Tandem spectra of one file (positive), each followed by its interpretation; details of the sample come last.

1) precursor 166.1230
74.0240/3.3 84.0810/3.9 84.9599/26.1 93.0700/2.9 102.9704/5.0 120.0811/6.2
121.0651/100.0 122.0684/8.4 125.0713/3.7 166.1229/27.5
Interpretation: Composition C10H16NO+; not identified further. RT = 25 s.
Annotated peaks: m/z 120.0811 C8H10N+ (C2H6O lost) | m/z 121.0651 C8H9O+ (C2H7N lost) | m/z 166.1229 C10H16NO+ precursor

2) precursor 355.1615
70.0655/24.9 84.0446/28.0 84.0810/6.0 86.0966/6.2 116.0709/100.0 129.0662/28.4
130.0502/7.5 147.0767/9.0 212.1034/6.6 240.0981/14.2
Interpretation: C15H23N4O6+; most likely C15H22N4O6 as [M+H]+. No structure assigned. Class: Polypeptides. RT = 33 s.
Annotated peaks: m/z 70.0655 C4H8N+ | m/z 84.0446 C4H6NO+ | m/z 84.0810 C5H10N+ | m/z 86.0966 C5H12N+ | m/z 116.0709 C5H10NO2+ | m/z 129.0662 C5H9N2O2+ | m/z 130.0502 C5H8NO3+ | m/z 147.0767 C5H11N2O3+ | m/z 212.1034 C9H14N3O3+ | m/z 240.0981 C10H14N3O4+
Chance of each structure for C15H22N4O6 [M+H]+: NC(=O)CCC(NC(=O)C1CCC(=O)N1)C(=O)N1CCCC1C(=O)O (in silico) (0.22) | something else (0.78)

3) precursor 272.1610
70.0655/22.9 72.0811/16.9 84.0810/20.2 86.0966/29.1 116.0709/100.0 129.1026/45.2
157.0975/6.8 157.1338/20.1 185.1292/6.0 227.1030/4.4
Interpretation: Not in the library, but it fragments like Valylproline (CC(C)C(N)C(=O)N1CCCC1C(=O)O) offset by +57.0215 = +C2H3NO. Ion C12H22N3O4+, neutral C12H21N3O4. The formula is firmer than the structure. RT = 37 s.
Annotated peaks: m/z 70.0655 C4H8N+ | m/z 72.0811 C4H10N+ | m/z 84.0810 C5H10N+ | m/z 86.0966 C5H12N+ | m/z 116.0709 C5H10NO2+ | m/z 129.1026 C6H13N2O+ | m/z 227.1030 C10H15N2O4+ (C2H7N lost)

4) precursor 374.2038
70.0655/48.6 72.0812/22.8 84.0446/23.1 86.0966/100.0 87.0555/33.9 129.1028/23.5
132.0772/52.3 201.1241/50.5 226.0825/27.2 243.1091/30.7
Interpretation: C15H28N5O6+; most likely C15H27N5O6 as [M+H]+. No structure assigned. Class: Polypeptides. RT = 37 s.
Annotated peaks: m/z 70.0655 C4H8N+ | m/z 72.0812 C4H10N+ | m/z 84.0446 C4H6NO+ | m/z 86.0966 C5H12N+ | m/z 87.0555 C3H7N2O+ | m/z 129.1028 C6H13N2O+ | m/z 132.0772 C4H10N3O2+ | m/z 201.1241 C9H17N2O3+ | m/z 226.0825 C9H12N3O4+ | m/z 243.1091 C9H15N4O4+
Chance of each structure for C15H27N5O6 [M+H]+: Asn-Gln-Ile, CCC(C)C(NC(=O)C(CCC(N)=O)NC(=O)C(N)CC(N)=O)C(=O)O (0.09) | Asn-Gln-Leu, CC(C)CC(NC(=O)C(CCC(N)=O)NC(=O)C(N)CC(N)=O)C(=O)O (0.07) | something else (0.84)

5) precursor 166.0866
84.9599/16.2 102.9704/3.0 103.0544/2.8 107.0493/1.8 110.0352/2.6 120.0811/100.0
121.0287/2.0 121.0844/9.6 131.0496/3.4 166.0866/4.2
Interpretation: [M+H]+, C9H11NO2, NC(Cc1ccccc1)C(=O)O, Phenylalanine [level 2]. Class: Organic acids and derivatives / Carboxylic acids and derivatives. RT = 39 s.
Annotated peaks: m/z 103.0544 C8H7+ (CH5NO2 lost) | m/z 107.0493 C7H7O+ (C2H5NO lost) | m/z 120.0811 C8H10N+ (CH2O2 lost) | m/z 131.0496 C9H7O+ (H2O + NH3 lost) | m/z 166.0866 C9H12NO2+ precursor

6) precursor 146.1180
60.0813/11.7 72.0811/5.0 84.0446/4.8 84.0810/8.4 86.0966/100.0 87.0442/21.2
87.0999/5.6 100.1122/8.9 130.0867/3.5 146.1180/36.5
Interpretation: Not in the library, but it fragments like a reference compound (CCNC(CCCC(=O)O)C(=O)O) offset by -43.9898 = -CO2. So [M+H]+ of C7H15NO2. Probably a carboxyl group missing; the site is not known. Treat the relationship as a lead only. RT = 48 s.
Annotated peaks: m/z 60.0813 C3H10N+ (C4H6O2 lost) | m/z 72.0811 C4H10N+ (C3H6O2 lost) | m/z 84.0446 C4H6NO+ (C3H10O lost) | m/z 84.0810 C5H10N+ (C2H6O2 lost) | m/z 86.0966 C5H12N+ (C2H4O2 lost) | m/z 87.0442 C4H7O2+ (C3H9N lost) | m/z 100.1122 C6H14N+ (CH2O2 lost) | m/z 130.0867 C6H12NO2+ (CH4 lost) | m/z 146.1180 C7H16NO2+ precursor

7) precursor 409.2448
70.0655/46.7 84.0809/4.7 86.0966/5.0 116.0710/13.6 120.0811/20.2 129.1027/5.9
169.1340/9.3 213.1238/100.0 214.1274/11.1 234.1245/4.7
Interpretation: C20H33N4O5+; most likely C20H32N4O5 as [M+H]+. No structure assigned. Class: Polypeptides. RT = 50 s.
Annotated peaks: m/z 70.0655 C4H8N+ | m/z 84.0809 C5H10N+ | m/z 86.0966 C5H12N+ | m/z 116.0710 C5H10NO2+ | m/z 120.0811 C8H10N+ | m/z 129.1027 C6H13N2O+ | m/z 169.1340 C9H17N2O+ | m/z 213.1238 C10H17N2O3+ | m/z 234.1245 C12H16N3O2+
Chance of each structure for C20H32N4O5 [M+H]+: CC(C)C(N)C(=O)N1CCCC1C(=O)N1CCCC1C(=O)N1CCCC1C(=O)O (in silico) (0.08) | CC(C)C(NC(=O)C1CCCN1)C(=O)N1CCCC1C(=O)N1CCCC1C(=O)O (in silico) (0.07) | something else (0.85)

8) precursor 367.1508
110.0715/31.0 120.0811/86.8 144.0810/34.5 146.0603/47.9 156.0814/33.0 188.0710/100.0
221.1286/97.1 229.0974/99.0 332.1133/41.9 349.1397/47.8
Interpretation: C17H23N2O7+; most likely C17H22N2O7 as [M+H]+. No structure assigned. RT = 52 s.
Annotated peaks: m/z 120.0811 C8H10N+ | m/z 144.0810 C10H10N+ | m/z 146.0603 C9H8NO+ | m/z 156.0814 C11H10N+ | m/z 188.0710 C11H10NO2+ | m/z 221.1286 C12H17N2O2+ | m/z 229.0974 C13H13N2O2+ | m/z 332.1133 C17H18NO6+ (H2O + NH3 lost) | m/z 349.1397 C17H21N2O6+ (H2O lost)
Chance of each structure for C17H22N2O7 [M+H]+: 1-beta-D-Glucopyranosyl-L-tryptophan, NC(Cc1cn(C2OC(CO)C(O)C(O)C2O)c2ccccc12)C(=O)O (0.09) | Tryptophan 2-C-mannoside, NC(Cc1c(C2OC(CO)C(O)C(O)C2O)[nH]c2ccccc12)C(=O)O (0.06) | something else (0.85)

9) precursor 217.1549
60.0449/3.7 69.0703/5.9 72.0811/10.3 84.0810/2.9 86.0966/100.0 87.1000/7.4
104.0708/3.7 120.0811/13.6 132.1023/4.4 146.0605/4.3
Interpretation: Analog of Leucylvaline (CC(C)CC(N)C(=O)NC(C(=O)O)C(C)C); mass difference -14.0157, -CH2. Formula C10H20N2O3, [M+H]+. Probably one CH2 fewer (demethylated form or lower homolog); the site is not known. Treat the relationship as a lead only. RT = 62 s.
Annotated peaks: m/z 60.0449 C2H6NO+ | m/z 69.0703 C5H9+ | m/z 72.0811 C4H10N+ | m/z 86.0966 C5H12N+ | m/z 104.0708 C4H10NO2+ | m/z 132.1023 C6H14NO2+ (C4H7NO lost)

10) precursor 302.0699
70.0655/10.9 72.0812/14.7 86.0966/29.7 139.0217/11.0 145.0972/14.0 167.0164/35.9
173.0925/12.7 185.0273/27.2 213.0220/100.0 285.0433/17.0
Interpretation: Composition C12H16NO6S+; not identified further. RT = 63 s.
Annotated peaks: m/z 70.0655 C4H8N+ | m/z 72.0812 C4H10N+ | m/z 86.0966 C5H12N+ | m/z 139.0217 C7H7OS+ | m/z 167.0164 C8H7O2S+ | m/z 185.0273 C8H9O3S+ | m/z 213.0220 C9H9O4S+ (C3H7NO2 lost) | m/z 285.0433 C12H13O6S+ (NH3 lost)
Chance of each structure for C12H15NO6S [M+H]+: NC(CSc1cc(CCC(=O)O)cc(O)c1O)C(=O)O (in silico) (0.12) | something else (0.88)

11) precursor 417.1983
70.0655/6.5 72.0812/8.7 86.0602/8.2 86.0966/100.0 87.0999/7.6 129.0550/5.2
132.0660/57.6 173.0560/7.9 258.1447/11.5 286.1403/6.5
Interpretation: C17H29N4O8+; most likely C17H28N4O8 as [M+H]+. No structure assigned. Class: Carboxylic acids and derivatives. RT = 65 s.
Annotated peaks: m/z 70.0655 C4H8N+ | m/z 72.0812 C4H10N+ | m/z 86.0602 C4H8NO+ | m/z 86.0966 C5H12N+ | m/z 129.0550 C6H9O3+ | m/z 132.0660 C5H10NO3+ | m/z 173.0560 C6H9N2O4+ | m/z 258.1447 C11H20N3O4+ | m/z 286.1403 C12H20N3O5+
Chance of each structure for C17H28N4O8 [M+H]+: CCC(C)C(NC(=O)C(CC(=O)O)NC(=O)CN)C(=O)N1CC(O)CC1C(=O)O (in silico) (0.15) | CC(C)CC(NC(=O)C(CC(=O)O)NC(=O)CN)C(=O)N1CC(O)CC1C(=O)O (in silico) (0.04) | something else (0.81)

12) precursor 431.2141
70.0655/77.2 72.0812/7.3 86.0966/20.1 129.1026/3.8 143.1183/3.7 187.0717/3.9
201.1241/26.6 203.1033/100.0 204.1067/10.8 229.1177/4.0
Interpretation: C18H31N4O8+; most likely C18H30N4O8 as [M+H]+. No structure assigned. Class: Polypeptides. RT = 68 s.
Annotated peaks: m/z 70.0655 C4H8N+ | m/z 72.0812 C4H10N+ | m/z 86.0966 C5H12N+ | m/z 201.1241 C9H17N2O3+ | m/z 203.1033 C8H15N2O4+
Chance of each structure for C18H30N4O8 [M+H]+: CCC(C)C(NC(=O)C(N)CC(=O)O)C(=O)N1CCCC1C(=O)NC(CO)C(=O)O (in silico) (0.11) | CC(C)CC(NC(=O)C(N)CC(=O)O)C(=O)N1CCCC1C(=O)NC(CO)C(=O)O (in silico) (0.06) | something else (0.83)

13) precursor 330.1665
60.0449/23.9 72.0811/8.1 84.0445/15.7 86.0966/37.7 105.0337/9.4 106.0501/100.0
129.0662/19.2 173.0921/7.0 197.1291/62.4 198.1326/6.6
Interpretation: Composition C14H24N3O6+; not identified further. RT = 71 s.
Annotated peaks: m/z 60.0449 C2H6NO+ | m/z 72.0811 C4H10N+ | m/z 84.0445 C4H6NO+ | m/z 86.0966 C5H12N+ | m/z 105.0337 C7H5O+ | m/z 106.0501 C3H8NO3+ | m/z 129.0662 C5H9N2O2+ | m/z 173.0921 C7H13N2O3+ | m/z 197.1291 C10H17N2O2+

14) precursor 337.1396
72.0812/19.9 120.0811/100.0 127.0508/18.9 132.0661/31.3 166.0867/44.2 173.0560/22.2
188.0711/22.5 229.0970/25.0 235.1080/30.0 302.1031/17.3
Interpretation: C16H21N2O6+; most likely C16H20N2O6 as [M+H]+. No structure assigned. Class: Carboxylic acids and derivatives. RT = 72 s.
Annotated peaks: m/z 72.0812 C4H10N+ | m/z 120.0811 C8H10N+ | m/z 127.0508 C5H7N2O2+ | m/z 132.0661 C5H10NO3+ | m/z 166.0867 C9H12NO2+ | m/z 173.0560 C6H9N2O4+ | m/z 188.0711 C11H10NO2+ | m/z 229.0970 C13H13N2O2+ | m/z 235.1080 C12H15N2O3+ | m/z 302.1031 C16H16NO5+ (H2O + NH3 lost)

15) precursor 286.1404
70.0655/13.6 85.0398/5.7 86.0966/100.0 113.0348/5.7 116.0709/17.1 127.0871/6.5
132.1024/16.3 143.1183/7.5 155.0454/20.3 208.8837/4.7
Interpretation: C12H20N3O5+; most likely C12H19N3O5 as [M+H]+. No structure assigned. RT = 91 s.
Annotated peaks: m/z 70.0655 C4H8N+ | m/z 85.0398 C3H5N2O+ | m/z 86.0966 C5H12N+ | m/z 113.0348 C4H5N2O2+ | m/z 116.0709 C5H10NO2+ | m/z 127.0871 C6H11N2O+ | m/z 132.1024 C6H14NO2+ | m/z 143.1183 C7H15N2O+ | m/z 155.0454 C6H7N2O3+
Chance of each structure for C12H19N3O5 [M+H]+: CC(C)CC(NC(=O)CCC1NC(=O)NC1=O)C(=O)O (0.26) | something else (0.74)

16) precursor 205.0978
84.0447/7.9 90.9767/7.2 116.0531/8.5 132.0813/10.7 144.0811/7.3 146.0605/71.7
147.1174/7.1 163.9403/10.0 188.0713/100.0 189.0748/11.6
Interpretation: C11H13N2O2+; most likely C11H12N2O2 as [M+H]+. No structure assigned. RT = 92 s.
Annotated peaks: m/z 84.0447 C4H6NO+ | m/z 132.0813 C9H10N+ (C2H3NO2 lost) | m/z 144.0811 C10H10N+ (CH3NO2 lost) | m/z 146.0605 C9H8NO+ (C2H5NO lost) | m/z 188.0713 C11H10NO2+ (NH3 lost)
Chance of each structure for C11H12N2O2 [M+H]+: 2-(1H-indol-3-ylmethylamino)acetic acid, O=C(O)CNCc1c[nH]c2ccccc12 (0.15) | Tryptophan, NC(Cc1c[nH]c2ccccc12)C(=O)O (0.10) | something else (0.75)

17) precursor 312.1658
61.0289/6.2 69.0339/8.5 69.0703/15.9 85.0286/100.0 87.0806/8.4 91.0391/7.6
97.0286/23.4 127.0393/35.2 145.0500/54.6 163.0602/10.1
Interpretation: C12H26NO8+; most likely C12H22O8 as [M+NH4]+. No structure assigned. RT = 108 s.
Annotated peaks: m/z 61.0289 C2H5O2+ | m/z 69.0339 C4H5O+ | m/z 69.0703 C5H9+ | m/z 85.0286 C4H5O2+ | m/z 87.0806 C5H11O+ | m/z 91.0391 C3H7O3+ | m/z 97.0286 C5H5O2+ | m/z 127.0393 C6H7O3+ | m/z 145.0500 C6H9O4+ | m/z 163.0602 C6H11O5+

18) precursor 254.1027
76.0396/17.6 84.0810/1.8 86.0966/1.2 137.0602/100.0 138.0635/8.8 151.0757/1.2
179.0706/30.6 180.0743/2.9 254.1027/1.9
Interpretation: C12H16NO5+; most likely C12H15NO5 as [M+H]+. No structure assigned. Class: Carboxylic acids and derivatives. RT = 121 s.
Annotated peaks: m/z 76.0396 C2H6NO2+ | m/z 137.0602 C8H9O2+ | m/z 179.0706 C10H11O3+ (C2H5NO2 lost) | m/z 254.1027 C12H16NO5+ precursor
Chance of each structure for C12H15NO5 [M+H]+: 2-[3-(4-hydroxy-3-methoxyphenyl)propanoylamino]acetic acid, COc1cc(CCC(=O)NCC(=O)O)ccc1O (in silico) (0.15) | something else (0.85)

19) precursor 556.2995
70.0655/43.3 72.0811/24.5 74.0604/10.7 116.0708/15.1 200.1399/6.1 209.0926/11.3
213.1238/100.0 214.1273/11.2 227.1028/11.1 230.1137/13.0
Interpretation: C25H42N5O9+; most likely C25H41N5O9 as [M+H]+. No structure assigned. Class: Polypeptides. RT = 133 s.
Annotated peaks: m/z 70.0655 C4H8N+ | m/z 72.0811 C4H10N+ | m/z 74.0604 C3H8NO+ | m/z 116.0708 C5H10NO2+ | m/z 200.1399 C9H18N3O2+ | m/z 209.0926 C10H13N2O3+ | m/z 213.1238 C10H17N2O3+ | m/z 227.1028 C10H15N2O4+ | m/z 230.1137 C9H16N3O4+
Chance of each structure for C25H41N5O9 [M+H]+: CC(=O)NC(C(=O)NC(C(=O)NC(C(=O)N1CCCC1C(=O)N1CCCC1C(=O)O)C(C)C)C(C)O)C(C)O (in silico) (0.20) | something else (0.80)

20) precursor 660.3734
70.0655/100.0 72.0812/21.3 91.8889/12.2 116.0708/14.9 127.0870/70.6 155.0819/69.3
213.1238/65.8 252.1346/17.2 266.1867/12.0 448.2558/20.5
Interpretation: C32H50N7O8+; most likely C32H49N7O8 as [M+H]+. No structure assigned. Class: Polypeptides. RT = 134 s.
Annotated peaks: m/z 70.0655 C4H8N+ | m/z 72.0812 C4H10N+ | m/z 116.0708 C5H10NO2+ | m/z 127.0870 C6H11N2O+ | m/z 155.0819 C7H11N2O2+ | m/z 213.1238 C10H17N2O3+ | m/z 252.1346 C12H18N3O3+ | m/z 266.1867 C14H24N3O2+ | m/z 448.2558 C22H34N5O5+
Chance of each structure for C32H49N7O8 [M+H]+: CC(C)C(NC(=O)C1CCCN1C(=O)C1CCCN1C(=O)C1CCCN1C(=O)CN)C(=O)N1CCCC1C(=O)N1CCCC1C(=O)O (in silico) (0.17) | something else (0.83)

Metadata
Species: Homo sapiens
MS platform: Q Exactive
Study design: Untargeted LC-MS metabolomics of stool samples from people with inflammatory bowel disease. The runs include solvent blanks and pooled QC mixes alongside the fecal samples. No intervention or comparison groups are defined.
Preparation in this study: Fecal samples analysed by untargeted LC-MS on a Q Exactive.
Clinical group: inflammatory bowel disease
Material: feces
Project: IBD Stool Samples Metabolomics
